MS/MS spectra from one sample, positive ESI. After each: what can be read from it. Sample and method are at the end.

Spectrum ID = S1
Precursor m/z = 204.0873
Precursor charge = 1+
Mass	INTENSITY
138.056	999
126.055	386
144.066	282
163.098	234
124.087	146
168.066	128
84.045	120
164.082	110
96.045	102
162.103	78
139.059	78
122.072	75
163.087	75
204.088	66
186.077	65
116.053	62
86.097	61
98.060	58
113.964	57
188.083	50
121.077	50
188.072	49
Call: The ion is C8H14NO5+. Estimated probability 1.00. Observed at 6.1 min.
Fragment ions: 204.088: C8H14NO5+ precursor | 186.077: C8H12NO4+ | 168.066: C8H10NO3+ | 144.066: C6H10NO3+ | 138.056: C7H8NO2+ | 126.055: C6H8NO2+ | 98.060: C5H8NO+ | 96.045: C5H6NO+ | 86.097: C5H12N+ | 84.045: C4H6NO+
Chance of each structure for C8H15NO6 [M+H-H2O]+: N-acetylglucosamine, CC(=O)NC1C(O)OC(CO)C(O)C1O: 0.26 | N-Acetyl-D-Mannosamine, CC(=O)NC(C=O)C(O)C(O)C(O)CO: 0.08 | something else: 0.66

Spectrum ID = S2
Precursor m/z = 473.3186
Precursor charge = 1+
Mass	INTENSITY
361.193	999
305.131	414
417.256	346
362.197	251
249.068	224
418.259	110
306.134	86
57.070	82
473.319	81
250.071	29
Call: Ion C29H46O3P+, likely [M+H]+ of C29H45O3P; structure open. Class: Benzene and substituted derivatives. Estimated probability 0.94. Observed at 6.0 min.
Fragment ions: 473.319: C29H46O3P+ precursor | 417.256: C25H38O3P+ | 361.193: C21H30O3P+ | 305.131: C17H22O3P+ | 249.068: C13H14O3P+ | 57.070: C4H9+
Chance of each structure for C29H45O3P [M+H]+: CC(C)(C)c1ccc(OP(C)(=O)Oc2ccc(C(C)(C)C)cc2C(C)(C)C)c(C(C)(C)C)c1: 0.25 | bis(2,4-ditert-butylphenyl) methyl phosphite, COP(Oc1ccc(C(C)(C)C)cc1C(C)(C)C)Oc1ccc(C(C)(C)C)cc1C(C)(C)C: 0.14 | Cc1cc(C(C)(C)C)c(OP(O)Oc2ccc(C(C)(C)C)cc2C(C)(C)C)c(C(C)(C)C)c1: 0.11 | something else: 0.50

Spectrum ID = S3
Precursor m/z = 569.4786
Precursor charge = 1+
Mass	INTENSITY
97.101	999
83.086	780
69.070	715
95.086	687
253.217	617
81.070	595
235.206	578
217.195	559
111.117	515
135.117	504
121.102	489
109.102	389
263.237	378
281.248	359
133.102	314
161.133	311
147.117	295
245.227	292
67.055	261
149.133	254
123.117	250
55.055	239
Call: Ion formula probably C34H65O6+. Estimated probability 0.85. Observed at 5.7 min.
Fragment ions: 281.248: C18H33O2+ | 263.237: C18H31O+ | 253.217: C16H29O2+ | 245.227: C18H29+ | 235.206: C16H27O+ | 217.195: C16H25+ | 161.133: C12H17+ | 149.133: C11H17+ | 147.117: C11H15+ | 135.117: C10H15+ | 133.102: C10H13+ | 123.117: C9H15+ | 121.102: C9H13+ | 111.117: C8H15+ | 109.102: C8H13+ | 97.101: C7H13+ | 95.086: C7H11+ | 83.086: C6H11+ | 81.070: C6H9+ | 69.070: C5H9+ | 67.055: C5H7+ | 55.055: C4H7+

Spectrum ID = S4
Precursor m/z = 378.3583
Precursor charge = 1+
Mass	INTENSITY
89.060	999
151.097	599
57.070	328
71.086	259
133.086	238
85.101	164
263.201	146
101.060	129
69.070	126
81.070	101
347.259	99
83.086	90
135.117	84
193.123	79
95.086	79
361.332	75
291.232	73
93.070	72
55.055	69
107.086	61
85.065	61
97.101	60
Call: Ion C21H48NO4+, likely [M+NH4]+ of C21H44O4; structure open. Class: Organooxygen compounds. Estimated probability 0.97. Observed at 5.9 min.
Fragment ions: 361.332: C21H45O4+ | 151.097: C6H15O4+ | 135.117: C10H15+ | 107.086: C8H11+ | 101.060: C5H9O2+ | 97.101: C7H13+ | 95.086: C7H11+ | 93.070: C7H9+ | 85.101: C6H13+ | 85.065: C5H9O+ | 83.086: C6H11+ | 81.070: C6H9+ | 71.086: C5H11+ | 69.070: C5H9+ | 57.070: C4H9+ | 55.055: C4H7+
Chance of each structure for C21H44O4 [M+NH4]+: 2-[2-(2-pentadecoxyethoxy)ethoxy]ethanol, CCCCCCCCCCCCCCCOCCOCCOCCO: 0.48 | something else: 0.52

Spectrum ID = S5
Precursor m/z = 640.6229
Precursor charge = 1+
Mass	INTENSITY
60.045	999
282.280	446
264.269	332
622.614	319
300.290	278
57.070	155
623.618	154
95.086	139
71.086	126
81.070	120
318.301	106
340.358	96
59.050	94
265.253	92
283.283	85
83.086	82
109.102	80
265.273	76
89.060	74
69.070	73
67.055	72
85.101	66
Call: Ion C40H82NO4+, likely [M+H]+ of C40H81NO4; structure open. Class: Sphingolipids. Estimated probability 0.99. Observed at 6.2 min.
Fragment ions: 622.614: C40H80NO3+ | 340.358: C22H46NO+ | 318.301: C18H40NO3+ | 300.290: C18H38NO2+ | 282.280: C18H36NO+ | 265.253: C18H33O+ | 264.269: C18H34N+ | 109.102: C8H13+ | 95.086: C7H11+ | 85.101: C6H13+ | 83.086: C6H11+ | 81.070: C6H9+ | 71.086: C5H11+ | 69.070: C5H9+ | 67.055: C5H7+ | 60.045: C2H6NO+ | 59.050: C3H7O+ | 57.070: C4H9+

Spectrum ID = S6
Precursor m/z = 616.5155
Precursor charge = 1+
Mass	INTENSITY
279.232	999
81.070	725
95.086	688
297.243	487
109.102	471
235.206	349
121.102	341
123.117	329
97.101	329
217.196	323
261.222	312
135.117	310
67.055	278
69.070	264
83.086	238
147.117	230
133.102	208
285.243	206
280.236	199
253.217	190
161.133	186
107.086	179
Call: The ion is C35H70NO7+. Class: Fatty Acyls. Estimated probability 1.00. Observed at 5.7 min.
Fragment ions: 297.243: C18H33O3+ | 285.243: C17H33O3+ | 279.232: C18H31O2+ | 261.222: C18H29O+ | 253.217: C16H29O2+ | 235.206: C16H27O+ | 217.196: C16H25+ | 161.133: C12H17+ | 147.117: C11H15+ | 135.117: C10H15+ | 133.102: C10H13+ | 123.117: C9H15+ | 121.102: C9H13+ | 109.102: C8H13+ | 107.086: C8H11+ | 97.101: C7H13+ | 95.086: C7H11+ | 83.086: C6H11+ | 81.070: C6H9+ | 69.070: C5H9+ | 67.055: C5H7+

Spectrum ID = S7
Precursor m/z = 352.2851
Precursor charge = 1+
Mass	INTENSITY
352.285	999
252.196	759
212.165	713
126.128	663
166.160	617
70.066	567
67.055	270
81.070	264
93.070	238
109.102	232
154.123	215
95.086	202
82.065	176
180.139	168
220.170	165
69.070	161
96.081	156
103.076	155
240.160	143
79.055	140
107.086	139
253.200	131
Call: The ion is C21H38NO3+. Estimated probability 0.98. Observed at 5.9 min.
Fragment ions: 352.285: C21H38NO3+ precursor | 252.196: C15H26NO2+ | 240.160: C13H22NO3+ | 220.170: C14H22NO+ | 212.165: C12H22NO2+ | 180.139: C11H18NO+ | 166.160: C11H20N+ | 154.123: C9H16NO+ | 126.128: C8H16N+ | 109.102: C8H13+ | 107.086: C8H11+ | 103.076: C5H11O2+ | 96.081: C6H10N+ | 95.086: C7H11+ | 93.070: C7H9+ | 82.065: C5H8N+ | 81.070: C6H9+ | 79.055: C6H7+ | 70.066: C4H8N+ | 69.070: C5H9+ | 67.055: C5H7+

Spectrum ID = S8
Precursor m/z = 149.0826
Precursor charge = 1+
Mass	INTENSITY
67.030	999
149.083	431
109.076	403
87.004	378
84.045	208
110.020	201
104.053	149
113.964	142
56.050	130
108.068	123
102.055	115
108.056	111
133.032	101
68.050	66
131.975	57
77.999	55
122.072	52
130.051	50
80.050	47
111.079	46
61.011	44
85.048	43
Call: The ion is C7H9N4+. Estimated probability 0.99. Observed at 6.0 min.
Fragment ions: 149.083: C7H9N4+ precursor | 122.072: C6H8N3+ | 109.076: C6H9N2+ | 108.068: C6H8N2+• | 108.056: C5H6N3+ | 80.050: C5H6N+ | 68.050: C4H6N+ | 67.030: C3H3N2+ | 56.050: C3H6N+
Chance of each structure for C7H8N4 [M+H]+: (2,6-dimethylpyrimidin-4-yl)cyanamide, Cc1cc(NC#N)nc(C)n1: 0.08 | Cc1nc(C)nc(CC#N)n1 (in silico): 0.03 | something else: 0.89

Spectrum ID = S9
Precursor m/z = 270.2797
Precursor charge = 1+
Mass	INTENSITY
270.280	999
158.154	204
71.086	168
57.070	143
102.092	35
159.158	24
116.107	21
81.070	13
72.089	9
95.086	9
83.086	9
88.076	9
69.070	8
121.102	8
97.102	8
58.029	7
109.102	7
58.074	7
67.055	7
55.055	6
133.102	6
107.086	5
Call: Ion C17H36NO+, likely [M+H]+ of C17H35NO; structure open. Estimated probability 0.94. Observed at 5.7 min.
Fragment ions: 270.280: C17H36NO+ precursor | 158.154: C9H20NO+ | 116.107: C6H14NO+ | 102.092: C5H12NO+ | 95.086: C7H11+ | 88.076: C4H10NO+ | 83.086: C6H11+ | 81.070: C6H9+ | 71.086: C5H11+ | 69.070: C5H9+ | 57.070: C4H9+
Chance of each structure for C17H35NO [M+H]+: N,N-bis(2-ethylhexyl)formamide, CCCCC(CC)CN(C=O)CC(CC)CCCC: 0.28 | N,N-dioctylformamide, CCCCCCCCN(C=O)CCCCCCCC: 0.06 | N-octylnonanamide, CCCCCCCCNC(=O)CCCCCCCC: 0.04 | something else: 0.62

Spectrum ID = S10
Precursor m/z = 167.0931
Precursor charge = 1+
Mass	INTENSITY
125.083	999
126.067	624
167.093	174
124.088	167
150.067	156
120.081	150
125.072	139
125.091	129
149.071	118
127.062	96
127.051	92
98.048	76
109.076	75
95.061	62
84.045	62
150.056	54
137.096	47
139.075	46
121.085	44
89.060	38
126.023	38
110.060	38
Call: The ion is C7H11N4O+. Estimated probability 0.96. Observed at 6.1 min.
Fragment ions: 167.093: C7H11N4O+ precursor | 150.067: C7H8N3O+ | 127.062: C4H7N4O+ | 126.067: C5H8N3O+ | 125.083: C5H9N4+ | 125.072: C6H9N2O+ | 124.088: C6H10N3+ | 109.076: C6H9N2+ | 95.061: C5H7N2+ | 84.045: C4H6NO+

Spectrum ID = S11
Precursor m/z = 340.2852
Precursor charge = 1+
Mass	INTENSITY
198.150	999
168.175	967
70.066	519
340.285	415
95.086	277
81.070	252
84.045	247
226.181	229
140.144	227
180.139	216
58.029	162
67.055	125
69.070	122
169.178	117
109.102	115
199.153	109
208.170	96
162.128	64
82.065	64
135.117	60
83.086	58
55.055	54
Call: The ion is C20H38NO3+. Estimated probability 0.99. Observed at 5.8 min.
Fragment ions: 340.285: C20H38NO3+ precursor | 226.181: C13H24NO2+ | 208.170: C13H22NO+ | 198.150: C11H20NO2+ | 180.139: C11H18NO+ | 168.175: C11H22N+ | 162.128: C11H16N+ | 140.144: C9H18N+ | 135.117: C10H15+ | 109.102: C8H13+ | 95.086: C7H11+ | 84.045: C4H6NO+ | 83.086: C6H11+ | 82.065: C5H8N+ | 81.070: C6H9+ | 70.066: C4H8N+ | 69.070: C5H9+ | 67.055: C5H7+ | 58.029: C2H4NO+ | 55.055: C4H7+

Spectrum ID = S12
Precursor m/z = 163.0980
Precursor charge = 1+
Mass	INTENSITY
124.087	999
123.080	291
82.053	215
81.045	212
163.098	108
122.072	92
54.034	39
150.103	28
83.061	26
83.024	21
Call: The ion is C8H11N4+. Estimated probability 0.94. Observed at 5.9 min.
Fragment ions: 163.098: C8H11N4+ precursor | 124.087: C6H10N3+ | 123.080: C6H9N3+• | 122.072: C6H8N3+ | 81.045: C4H5N2+

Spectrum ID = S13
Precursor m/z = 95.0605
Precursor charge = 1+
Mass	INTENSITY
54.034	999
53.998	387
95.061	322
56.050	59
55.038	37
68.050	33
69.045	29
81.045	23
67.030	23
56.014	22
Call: The ion is C5H7N2+. Estimated probability 1.00. Observed at 6.1 min.
Fragment ions: 95.061: C5H7N2+ precursor | 56.050: C3H6N+ | 54.034: C3H4N+

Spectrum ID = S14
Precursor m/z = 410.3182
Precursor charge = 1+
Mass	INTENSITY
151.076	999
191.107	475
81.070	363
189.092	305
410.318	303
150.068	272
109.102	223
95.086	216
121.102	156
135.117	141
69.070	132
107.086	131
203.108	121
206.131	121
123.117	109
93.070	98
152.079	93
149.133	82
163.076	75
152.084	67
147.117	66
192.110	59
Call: The ion is best explained as C28H42O2+. Observed at 6.0 min.
Fragment ions: 410.318: C28H42O2+ precursor | 206.131: C13H18O2+• | 203.108: C13H15O2+ | 191.107: C12H15O2+ | 189.092: C12H13O2+ | 163.076: C10H11O2+ | 151.076: C9H11O2+ | 150.068: C9H10O2+• | 149.133: C11H17+ | 147.117: C11H15+ | 135.117: C10H15+ | 123.117: C9H15+ | 121.102: C9H13+ | 109.102: C8H13+ | 107.086: C8H11+ | 95.086: C7H11+ | 93.070: C7H9+ | 81.070: C6H9+ | 69.070: C5H9+

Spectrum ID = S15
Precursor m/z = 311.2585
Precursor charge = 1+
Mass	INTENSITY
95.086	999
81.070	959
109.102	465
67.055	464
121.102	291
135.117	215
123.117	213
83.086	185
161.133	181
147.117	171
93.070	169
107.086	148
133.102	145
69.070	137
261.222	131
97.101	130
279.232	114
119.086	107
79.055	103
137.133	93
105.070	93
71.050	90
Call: The ion is C19H35O3+. Class: Fatty Acyls. Estimated probability 1.00. Observed at 6.1 min.
Fragment ions: 279.232: C18H31O2+ | 261.222: C18H29O+ | 161.133: C12H17+ | 147.117: C11H15+ | 137.133: C10H17+ | 135.117: C10H15+ | 133.102: C10H13+ | 123.117: C9H15+ | 121.102: C9H13+ | 119.086: C9H11+ | 109.102: C8H13+ | 107.086: C8H11+ | 105.070: C8H9+ | 97.101: C7H13+ | 95.086: C7H11+ | 93.070: C7H9+ | 83.086: C6H11+ | 81.070: C6H9+ | 79.055: C6H7+ | 71.050: C4H7O+ | 69.070: C5H9+ | 67.055: C5H7+

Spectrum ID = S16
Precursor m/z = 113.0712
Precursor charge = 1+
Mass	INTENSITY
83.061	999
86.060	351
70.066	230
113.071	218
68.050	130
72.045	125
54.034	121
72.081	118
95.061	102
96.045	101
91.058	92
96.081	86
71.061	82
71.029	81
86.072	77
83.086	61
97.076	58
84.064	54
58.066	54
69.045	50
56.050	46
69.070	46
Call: Ion C5H9N2O+, likely [M+H]+ of C5H8N2O; structure open. Estimated probability 0.80. Observed at 5.9 min.
Fragment ions: 113.071: C5H9N2O+ precursor | 96.045: C5H6NO+ | 95.061: C5H7N2+ | 86.060: C4H8NO+ | 83.061: C4H7N2+ | 72.045: C3H6NO+ | 71.061: C3H7N2+ | 70.066: C4H8N+ | 69.045: C3H5N2+ | 68.050: C4H6N+ | 58.066: C3H8N+ | 56.050: C3H6N+ | 54.034: C3H4N+

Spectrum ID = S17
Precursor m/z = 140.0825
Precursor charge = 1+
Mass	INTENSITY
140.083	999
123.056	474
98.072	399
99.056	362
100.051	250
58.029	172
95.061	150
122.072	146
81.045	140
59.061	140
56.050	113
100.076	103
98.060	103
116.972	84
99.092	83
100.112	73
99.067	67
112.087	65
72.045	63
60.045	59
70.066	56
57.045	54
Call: The ion is C6H10N3O+. Estimated probability 0.96. Observed at 5.7 min.
Fragment ions: 140.083: C6H10N3O+ precursor | 123.056: C6H7N2O+ | 122.072: C6H8N3+ | 112.087: C5H10N3+ | 100.076: C5H10NO+ | 100.051: C3H6N3O+ | 99.056: C4H7N2O+ | 98.072: C4H8N3+ | 98.060: C5H8NO+ | 95.061: C5H7N2+ | 81.045: C4H5N2+ | 72.045: C3H6NO+ | 70.066: C4H8N+ | 60.045: C2H6NO+ | 59.061: C2H7N2+ | 58.029: C2H4NO+ | 57.045: C2H5N2+ | 56.050: C3H6N+

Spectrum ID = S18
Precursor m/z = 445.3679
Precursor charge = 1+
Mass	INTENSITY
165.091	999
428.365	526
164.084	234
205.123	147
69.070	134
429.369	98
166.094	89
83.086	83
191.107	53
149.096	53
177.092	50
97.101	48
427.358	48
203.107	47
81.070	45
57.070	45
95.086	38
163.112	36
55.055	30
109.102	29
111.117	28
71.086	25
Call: Ion C29H49O3+, likely [M+H]+ of C29H48O3; structure open. Class: Prenol lipids. Estimated probability 0.88. Observed at 5.9 min.
Fragment ions: 428.365: C29H48O2+• | 427.358: C29H47O2+ | 205.123: C13H17O2+ | 203.107: C13H15O2+ | 191.107: C12H15O2+ | 177.092: C11H13O2+ | 165.091: C10H13O2+ | 164.084: C10H12O2+• | 149.096: C10H13O+ | 97.101: C7H13+ | 83.086: C6H11+ | 81.070: C6H9+ | 69.070: C5H9+ | 57.070: C4H9+
Chance of each structure for C29H48O3 [M+H]+: Cc1c(C)c2c(c(C)c1O)CC(=O)C(C)(CCCC(C)CCCC(C)CCCC(C)C)O2: 0.17 | Cc1c(C)c2c(c(C)c1O)CCC(C)(CCCC(C)CCCC(C)CCCC1(C)CO1)O2 (in silico): 0.06 | something else: 0.77

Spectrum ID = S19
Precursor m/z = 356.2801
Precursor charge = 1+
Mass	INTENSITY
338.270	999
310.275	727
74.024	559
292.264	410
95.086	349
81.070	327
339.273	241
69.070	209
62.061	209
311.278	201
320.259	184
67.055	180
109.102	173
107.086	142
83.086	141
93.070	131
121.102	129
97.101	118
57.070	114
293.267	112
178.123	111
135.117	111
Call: Ion C20H38NO4+, likely [M+H]+ of C20H37NO4; structure open. Estimated probability 0.96. Observed at 5.8 min.
Fragment ions: 338.270: C20H36NO3+ | 320.259: C20H34NO2+ | 310.275: C19H36NO2+ | 292.264: C19H34NO+ | 178.123: C11H16NO+ | 135.117: C10H15+ | 121.102: C9H13+ | 109.102: C8H13+ | 107.086: C8H11+ | 97.101: C7H13+ | 95.086: C7H11+ | 93.070: C7H9+ | 83.086: C6H11+ | 81.070: C6H9+ | 74.024: C2H4NO2+ | 69.070: C5H9+ | 67.055: C5H7+ | 62.061: C2H8NO+ | 57.070: C4H9+

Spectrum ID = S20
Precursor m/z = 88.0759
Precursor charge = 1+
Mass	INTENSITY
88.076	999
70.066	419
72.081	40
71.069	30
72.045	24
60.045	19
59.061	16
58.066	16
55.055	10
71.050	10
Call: The ion is C4H10NO+. Estimated probability 1.00. Observed at 6.2 min.
Fragment ions: 88.076: C4H10NO+ precursor | 72.045: C3H6NO+ | 70.066: C4H8N+ | 60.045: C2H6NO+

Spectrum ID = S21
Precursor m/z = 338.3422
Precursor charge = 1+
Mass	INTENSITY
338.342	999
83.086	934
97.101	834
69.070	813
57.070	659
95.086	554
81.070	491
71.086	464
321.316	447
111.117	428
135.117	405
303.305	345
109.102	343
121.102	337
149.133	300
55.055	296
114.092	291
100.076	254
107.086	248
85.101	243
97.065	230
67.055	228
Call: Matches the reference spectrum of FA 22:1 amide: C22H43NO, ion [M+H]+. Observed at 6.2 min.
Fragment ions: 338.342: C22H44NO+ precursor | 321.316: C22H41O+ | 303.305: C22H39+ | 149.133: C11H17+ | 135.117: C10H15+ | 121.102: C9H13+ | 114.092: C6H12NO+ | 111.117: C8H15+ | 109.102: C8H13+ | 107.086: C8H11+ | 100.076: C5H10NO+ | 97.101: C7H13+ | 97.065: C6H9O+ | 95.086: C7H11+ | 85.101: C6H13+ | 83.086: C6H11+ | 81.070: C6H9+ | 71.086: C5H11+ | 69.070: C5H9+ | 67.055: C5H7+ | 57.070: C4H9+ | 55.055: C4H7+

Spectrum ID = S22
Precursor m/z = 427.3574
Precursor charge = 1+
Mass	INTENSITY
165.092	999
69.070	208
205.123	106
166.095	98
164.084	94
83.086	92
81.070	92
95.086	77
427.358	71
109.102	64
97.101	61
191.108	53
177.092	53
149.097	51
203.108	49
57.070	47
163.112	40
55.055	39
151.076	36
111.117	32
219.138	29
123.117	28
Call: The ion is C29H47O2+. Class: Prenol lipids. Estimated probability 0.99. Observed at 5.9 min.
Fragment ions: 427.358: C29H47O2+ precursor | 205.123: C13H17O2+ | 203.108: C13H15O2+ | 191.108: C12H15O2+ | 177.092: C11H13O2+ | 165.092: C10H13O2+ | 163.112: C11H15O+ | 149.097: C10H13O+ | 109.102: C8H13+ | 97.101: C7H13+ | 95.086: C7H11+ | 83.086: C6H11+ | 81.070: C6H9+ | 69.070: C5H9+ | 57.070: C4H9+

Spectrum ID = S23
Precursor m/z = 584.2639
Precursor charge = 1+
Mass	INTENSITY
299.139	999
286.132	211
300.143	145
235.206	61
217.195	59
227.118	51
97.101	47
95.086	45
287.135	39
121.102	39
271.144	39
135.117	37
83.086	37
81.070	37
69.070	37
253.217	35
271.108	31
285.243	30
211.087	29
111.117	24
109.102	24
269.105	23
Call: No annotation. Observed at 6.0 min.

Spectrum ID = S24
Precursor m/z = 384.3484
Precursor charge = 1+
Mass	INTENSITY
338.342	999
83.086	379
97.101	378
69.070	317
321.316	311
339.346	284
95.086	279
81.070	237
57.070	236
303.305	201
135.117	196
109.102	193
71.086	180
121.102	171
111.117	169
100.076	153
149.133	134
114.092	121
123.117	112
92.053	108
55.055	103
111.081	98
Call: Ion C23H46NO3+, likely [M+H]+ of C23H45NO3; structure open. Estimated probability 0.98. Observed at 5.8 min.
Fragment ions: 338.342: C22H44NO+ | 321.316: C22H41O+ | 303.305: C22H39+ | 149.133: C11H17+ | 135.117: C10H15+ | 123.117: C9H15+ | 121.102: C9H13+ | 114.092: C6H12NO+ | 111.117: C8H15+ | 111.081: C7H11O+ | 109.102: C8H13+ | 100.076: C5H10NO+ | 97.101: C7H13+ | 95.086: C7H11+ | 83.086: C6H11+ | 81.070: C6H9+ | 71.086: C5H11+ | 69.070: C5H9+ | 57.070: C4H9+ | 55.055: C4H7+

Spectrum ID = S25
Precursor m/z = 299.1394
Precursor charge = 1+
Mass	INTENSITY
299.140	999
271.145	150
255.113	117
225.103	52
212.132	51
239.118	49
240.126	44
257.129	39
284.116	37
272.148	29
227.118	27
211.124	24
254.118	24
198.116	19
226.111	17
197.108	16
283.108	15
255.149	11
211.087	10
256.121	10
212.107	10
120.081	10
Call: Ion formula probably C17H19N2O3+. Estimated probability 0.52. Observed at 6.0 min.
Fragment ions: 299.140: C17H19N2O3+ precursor | 284.116: C16H16N2O3+• | 283.108: C16H15N2O3+ | 271.145: C16H19N2O2+ | 257.129: C15H17N2O2+ | 255.149: C16H19N2O+ | 255.113: C15H15N2O2+ | 254.118: C16H16NO2+ | 240.126: C15H16N2O+• | 239.118: C15H15N2O+ | 227.118: C14H15N2O+ | 226.111: C14H14N2O+• | 225.103: C14H13N2O+ | 212.132: C14H16N2+• | 212.107: C14H14NO+ | 211.124: C14H15N2+ | 211.087: C13H11N2O+ | 198.116: C13H14N2+• | 197.108: C13H13N2+ | 120.081: C8H10N+

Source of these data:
Source: Mus musculus
Mass spectrometer: Q-Exactive
Genotype: Apoe knockout
Material: feces
Dataset: ApoEKO IHC mousegut
